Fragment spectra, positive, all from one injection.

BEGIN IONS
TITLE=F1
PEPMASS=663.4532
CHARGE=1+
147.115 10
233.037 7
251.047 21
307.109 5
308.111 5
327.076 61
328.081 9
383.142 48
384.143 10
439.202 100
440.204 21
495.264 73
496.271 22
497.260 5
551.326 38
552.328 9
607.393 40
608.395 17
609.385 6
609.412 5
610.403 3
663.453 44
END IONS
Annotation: C42H63O4P, [M+H]+: Tris(2,4-di-tert-butylphenyl)phosphate or an isomer (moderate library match). CC(C)(C)c1ccc(OP(=O)(Oc2ccc(C(C)(C)C)cc2C(C)(C)C)Oc2ccc(C(C)(C)C)cc2C(C)(C)C)c(C(C)(C)C)c1. Retention time: 9.9 min.
Peak assignments: 663.453 = C42H64O4P+ precursor | 551.326 = C34H48O4P+ | 496.271 = C30H41O4P+• | 495.264 = C30H40O4P+ | 439.202 = C26H32O4P+ | 327.076 = C18H16O4P+

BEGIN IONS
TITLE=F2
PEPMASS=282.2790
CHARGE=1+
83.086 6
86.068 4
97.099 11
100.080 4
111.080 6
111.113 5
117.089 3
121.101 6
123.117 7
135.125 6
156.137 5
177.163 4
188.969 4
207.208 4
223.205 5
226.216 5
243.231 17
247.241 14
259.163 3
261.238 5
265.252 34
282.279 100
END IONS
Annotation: Ion formula C18H36NO+; adduct and structure open. Confidence 0.98. Retention time: 6.3 min.
Peak assignments: 282.279 = C18H36NO+ precursor | 265.252 = C18H33O+ (NH3 lost) | 247.241 = C18H31+ (H2O + NH3 lost) | 226.216 = C14H28NO+ (C4H8 lost) | 223.205 = C15H27O+ (C3H9N lost) | 156.137 = C9H18NO+ | 123.117 = C9H15+ | 121.101 = C9H13+ | 111.080 = C7H11O+ | 83.086 = C6H11+

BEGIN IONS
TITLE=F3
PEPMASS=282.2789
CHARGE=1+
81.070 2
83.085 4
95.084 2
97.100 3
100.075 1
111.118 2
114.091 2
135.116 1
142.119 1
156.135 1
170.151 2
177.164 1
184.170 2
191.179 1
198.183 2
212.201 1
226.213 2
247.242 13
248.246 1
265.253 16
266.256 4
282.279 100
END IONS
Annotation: Ion formula C18H36NO+; adduct and structure open. Confidence 1.00. Retention time: 6.4 min.
Peak assignments: 282.279 = C18H36NO+ precursor | 265.253 = C18H33O+ (NH3 lost) | 247.242 = C18H31+ (H2O + NH3 lost) | 212.201 = C13H26NO+ (C5H10 lost) | 184.170 = C11H22NO+ (C7H14 lost) | 135.116 = C10H15+ | 114.091 = C6H12NO+ | 100.075 = C5H10NO+ | 95.084 = C7H11+ | 83.085 = C6H11+ | 81.070 = C6H9+

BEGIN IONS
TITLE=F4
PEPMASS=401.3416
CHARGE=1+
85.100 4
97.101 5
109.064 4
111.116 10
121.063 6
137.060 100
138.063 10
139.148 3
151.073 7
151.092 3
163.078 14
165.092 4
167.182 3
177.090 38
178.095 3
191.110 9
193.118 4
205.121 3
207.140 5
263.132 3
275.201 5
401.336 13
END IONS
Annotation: Ion formula C27H45O2+; adduct and structure open. Confidence 0.99. Retention time: 6.8 min.
Ranked candidates for C27H44O2 [M+H]+: CC(=CCCC1(C)CCc2cc(O)cc(C)c2O1)CCCC(C)CCCC(C)C 30% | none of these 70%
Peak assignments: 401.336 = C27H45O2+ precursor | 275.201 = C18H27O2+ | 177.090 = C11H13O2+ | 137.060 = C8H9O2+ | 111.116 = C8H15+ | 109.064 = C7H9O+ | 97.101 = C7H13+ | 85.100 = C6H13+

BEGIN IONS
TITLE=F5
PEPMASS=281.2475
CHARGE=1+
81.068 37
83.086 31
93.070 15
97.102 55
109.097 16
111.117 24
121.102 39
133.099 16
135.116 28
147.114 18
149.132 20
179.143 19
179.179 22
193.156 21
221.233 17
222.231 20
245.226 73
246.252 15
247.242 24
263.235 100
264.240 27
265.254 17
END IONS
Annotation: Ion formula C18H33O2+; adduct and structure open. Confidence 1.00. Retention time: 6.5 min.
Peak assignments: 263.235 = C18H31O+ (H2O lost) | 245.226 = C18H29+ (2 H2O lost) | 179.179 = C13H23+ | 179.143 = C12H19O+ | 149.132 = C11H17+ | 135.116 = C10H15+ | 121.102 = C9H13+ | 111.117 = C8H15+ | 97.102 = C7H13+ | 93.070 = C7H9+ | 83.086 = C6H11+

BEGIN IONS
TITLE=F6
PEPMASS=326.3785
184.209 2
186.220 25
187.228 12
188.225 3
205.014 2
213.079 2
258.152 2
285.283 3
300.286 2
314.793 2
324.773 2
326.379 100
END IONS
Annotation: Unknown. Retention time: 5.8 min.

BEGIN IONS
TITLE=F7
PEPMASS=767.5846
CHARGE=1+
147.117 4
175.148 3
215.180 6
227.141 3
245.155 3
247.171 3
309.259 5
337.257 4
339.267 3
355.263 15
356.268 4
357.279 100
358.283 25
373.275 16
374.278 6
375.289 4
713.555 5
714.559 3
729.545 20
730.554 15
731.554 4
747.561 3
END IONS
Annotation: Ion C48H79O7+, likely [M+H]+ of C48H78O7; structure open. Class: Steroids and steroid derivatives. Confidence 0.75. Retention time: 7.1 min.
Ranked candidates for C48H78O7 [M+H]+: CC(CCC(=O)OC1CCC2(C)C(CCC3C2CC(O)C2(C)C(C(C)CCC(=O)O)CCC32)C1)C1CCC2C3CCC4CC(O)CCC4(C)C3CC(O)C12C 11% | CC(CCC(=O)OC1CCC2(C)C(C1)CC(O)C1C2CCC2(C)C(C(C)CCC(=O)O)CCC12)C1CCC2C3C(O)CC4CC(O)CCC4(C)C3CCC12C 5% | none of these 84%
Peak assignments: 730.554 = C48H74O5+• | 373.275 = C24H37O3+ | 357.279 = C24H37O2+ | 355.263 = C24H35O2+ | 337.257 = C17H37O6+ | 215.180 = C16H23+

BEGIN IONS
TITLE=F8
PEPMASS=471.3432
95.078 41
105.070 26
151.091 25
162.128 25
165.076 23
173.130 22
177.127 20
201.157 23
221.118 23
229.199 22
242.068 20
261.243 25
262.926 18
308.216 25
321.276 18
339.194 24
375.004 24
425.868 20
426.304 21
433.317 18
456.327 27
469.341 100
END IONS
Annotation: No annotation. Retention time: 5.8 min.

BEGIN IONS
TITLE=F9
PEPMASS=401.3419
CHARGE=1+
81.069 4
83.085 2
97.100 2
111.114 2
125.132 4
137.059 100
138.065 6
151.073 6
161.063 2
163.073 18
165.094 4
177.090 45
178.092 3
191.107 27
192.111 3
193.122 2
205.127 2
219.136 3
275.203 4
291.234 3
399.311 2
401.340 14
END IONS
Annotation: Ion formula C27H45O2+; adduct and structure open. Confidence 0.99. Retention time: 6.8 min.
Ranked candidates for C27H44O2 [M+H]+: CC(=CCCC1(C)CCc2cc(O)cc(C)c2O1)CCCC(C)CCCC(C)C 30% | none of these 70%
Peak assignments: 401.340 = C27H45O2+ precursor | 191.107 = C12H15O2+ | 177.090 = C11H13O2+ | 137.059 = C8H9O2+

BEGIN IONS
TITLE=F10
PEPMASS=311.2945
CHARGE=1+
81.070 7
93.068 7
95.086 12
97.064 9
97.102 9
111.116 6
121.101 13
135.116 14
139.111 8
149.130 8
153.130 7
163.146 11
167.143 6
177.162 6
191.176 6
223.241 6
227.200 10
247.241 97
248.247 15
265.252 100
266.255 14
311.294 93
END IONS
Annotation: Ion C20H39O2+, likely [M+H]+ of C20H38O2; structure open. Confidence 0.96. Retention time: 6.9 min.
Peak assignments: 311.294 = C20H39O2+ precursor | 265.252 = C18H33O+ (C2H6O lost) | 247.241 = C18H31+ (C2H8O2 lost) | 227.200 = C14H27O2+ (C6H12 lost) | 223.241 = C16H31+ (C4H8O2 lost) | 167.143 = C11H19O+ | 139.111 = C9H15O+ | 135.116 = C10H15+ | 121.101 = C9H13+ | 111.116 = C8H15+ | 97.064 = C6H9O+ | 95.086 = C7H11+ | 81.070 = C6H9+

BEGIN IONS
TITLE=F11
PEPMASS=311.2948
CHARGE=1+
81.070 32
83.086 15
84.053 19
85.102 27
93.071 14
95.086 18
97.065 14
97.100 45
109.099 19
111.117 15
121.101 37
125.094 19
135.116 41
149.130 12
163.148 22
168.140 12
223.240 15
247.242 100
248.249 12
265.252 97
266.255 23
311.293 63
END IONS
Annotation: Ion C20H39O2+, likely [M+H]+ of C20H38O2; structure open. Confidence 0.93. Retention time: 6.8 min.
Peak assignments: 311.293 = C20H39O2+ precursor | 265.252 = C18H33O+ (C2H6O lost) | 247.242 = C18H31+ (C2H8O2 lost) | 223.240 = C16H31+ (C4H8O2 lost) | 163.148 = C12H19+ | 135.116 = C10H15+ | 121.101 = C9H13+ | 111.117 = C8H15+ | 97.100 = C7H13+ | 97.065 = C6H9O+ | 95.086 = C7H11+ | 85.102 = C6H13+ | 81.070 = C6H9+
